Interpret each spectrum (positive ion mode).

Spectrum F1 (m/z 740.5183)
599.4998 [299] [C39H67O4+ (C2H8NO4P lost)] 337.2714 [580] [C21H37O3+] 317.2451 [64] [C21H33O2+] 308.2926 [63] [C20H38NO+] 306.2769 [999] [C20H36NO+] 279.2296 [59] [C18H31O2+] 95.0850 [63] [C7H11+] 81.0692 [42] [C6H9+]
ID: Likely formula C41H74NO8P ([M+H]+, ion C41H75NO8P+). Confidence 0.93. It comes off at 8.9 min. CE 27.
Chance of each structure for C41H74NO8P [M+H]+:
- LNAPE 18:2/N-18:2, CCCCCC=CCC=CCCCCCCCC(=O)NCCOP(=O)(O)OCC(O)COC(=O)CCCCCCCC=CCC=CCCCCC 0.30
- not listed 0.70

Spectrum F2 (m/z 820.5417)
761.4676 [209] [C41H71NaO9P+ (C3H9N lost)] 752.5184 [70] 637.4763 [714] 184.0721 [999] 148.8431 [44] 86.0960 [62] [C5H12N+]
ID: Composition C44H80NNaO9P+; not identified further. This ion alone may not settle the call. Confidence 0.93. It comes off at 8.8 min. CE 27.

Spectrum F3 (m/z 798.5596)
184.0721 [999] [C5H15NO4P+]
ID: Lipid PC 36:4;O (C44H80NO9P, [M+H]+); chains and positions are not fixed. Confidence 0.98. It comes off at 8.9 min. CE 27.

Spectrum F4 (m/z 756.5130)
615.4943 [999] [C39H67O5+ (C2H8NO4P lost)] 597.4831 [77] 465.2834 [47] 464.2802 [43] 277.2143 [287] [C18H29O2+] 184.0720 [310] [C5H15NO4P+] 179.1419 [235] [C12H19O+] 135.1160 [77] [C10H15+]
121.1003 [48] [C9H13+] 95.0848 [51] [C7H11+] 81.0695 [55] [C6H9+]
ID: Composition C41H75NO9P+; not identified further. Confidence 0.98. It comes off at 8.8 min. CE 27.

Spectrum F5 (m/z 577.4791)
559.4682 [143] [C36H63O4+ (H2O lost)] 295.2246 [644] [C18H31O3+] 279.2299 [136] [C18H31O2+] 277.2143 [999] [C18H29O2+] 265.2508 [292] [C18H33O+] 259.2039 [163] [C18H27O+] 189.1110 [212] [C9H17O4+] 179.1419 [134] [C12H19O+]
177.1261 [149] [C12H17O+] 171.1005 [153] [C9H15O3+] 161.1313 [197] [C12H17+] 151.1107 [253] [C10H15O+] 149.1316 [210] [C11H17+] 137.0589 [197] [C8H9O2+] 135.1160 [225] [C10H15+] 133.1003 [182] [C10H13+]
133.0849 [140] 125.0953 [239] [C8H13O+] 123.1159 [149] [C9H15+] 121.1005 [199] [C9H13+] 109.1005 [293] [C8H13+] 107.0848 [155] [C8H11+] 99.0798 [147] [C6H11O+] 97.1007 [228] [C7H13+]
95.0852 [311] [C7H11+] 89.0592 [168] 83.0849 [145] [C6H11+] 81.0694 [263] [C6H9+]
ID: Composition C36H65O5+; not identified further. Confidence 0.98. It comes off at 8.9 min. CE 27.

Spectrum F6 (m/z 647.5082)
391.2425 [42] 335.2175 [51] 184.0721 [999] [C5H15NO4P+]
ID: Lipid: SM 30:1;O2 (C35H71N2O6P, [M+H]+). Sum composition; the individual chains are not resolved. It comes off at 8.9 min. CE 27.

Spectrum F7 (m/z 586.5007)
295.2247 [439] [C18H31O3+] 277.2143 [555] [C18H29O2+] 259.2040 [60] [C18H27O+] 257.2457 [122] [C16H33O2+] 239.2354 [57] [C16H31O+] 213.1471 [309] [C12H21O3+] 195.1366 [999] [C12H19O2+] 189.1109 [50] [C9H17O4+]
179.1419 [52] [C12H19O+] 177.1262 [131] [C12H17O+] 161.1312 [55] [C12H17+] 159.1158 [114] [C12H15+] 151.1107 [74] [C10H15O+] 149.1315 [291] [C11H17+] 135.1160 [89] [C10H15+] 133.1003 [88] [C10H13+]
99.0799 [41] [C6H11O+] 95.0850 [57] [C7H11+] 93.0694 [52] [C7H9+] 81.0695 [71] [C6H9+]
ID: Likely formula C34H64O6 ([M+NH4]+, ion C34H68NO6+). Confidence 0.92. It comes off at 8.9 min. CE 27.

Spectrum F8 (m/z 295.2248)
277.2144 [999] [C18H29O2+ (H2O lost)] 179.1419 [258] [C12H19O+ (C6H12O2 lost)] 165.1264 [297] [C11H17O+ (C7H14O2 lost)] 163.1107 [204] [C11H15O+ (C7H16O2 lost)] 161.1312 [416] [C12H17+ (C6H14O3 lost)] 151.1107 [640] [C10H15O+ (C8H16O2 lost)] 149.1313 [381] [C11H17+ (C7H14O3 lost)] 147.1158 [549] [C11H15+ (C7H16O3 lost)]
137.0952 [218] [C9H13O+ (C9H18O2 lost)] 135.1160 [436] [C10H15+ (C8H16O3 lost)] 133.1004 [542] [C10H13+ (C8H18O3 lost)] 125.0953 [489] [C8H13O+ (C10H18O2 lost)] 123.1160 [217] [C9H15+ (C9H16O3 lost)] 121.1003 [291] [C9H13+ (C9H18O3 lost)] 119.0847 [405] [C9H11+ (C9H20O3 lost)] 111.0800 [411] [C7H11O+ (C11H20O2 lost)]
109.1004 [400] [C8H13+ (C10H18O3 lost)] 107.0850 [524] [C8H11+ (C10H20O3 lost)] 105.0691 [343] [C8H9+ (C10H22O3 lost)] 99.0798 [499] [C6H11O+ (C12H20O2 lost)] 97.1008 [517] [C7H13+ (C11H18O3 lost)] 97.0642 [232] [C6H9O+ (C12H22O2 lost)] 95.0851 [525] [C7H11+] 93.0693 [564] [C7H9+]
91.0536 [230] [C7H7+] 90.9761 [303] 83.0849 [354] [C6H11+] 81.0695 [615] [C6H9+]
ID: Best ion formula, uncertain: C18H31O3+. Confidence 0.80. It comes off at 8.9 min. CE 27.

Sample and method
Species: Helicoverpa armigera
Instrument: Thermo Fusion Tribrid Orbitrap
This injection: medium: artificial diet; time: early response (0.5-6 h); method: positive mode; material: whole larvae; treatment: artificial diet with rCanPI-7 protease inhibitor; chromatography: Reversed phase; ACQUITY UPLC HSS T3 (100 x 2.1mm,1.8um)
Data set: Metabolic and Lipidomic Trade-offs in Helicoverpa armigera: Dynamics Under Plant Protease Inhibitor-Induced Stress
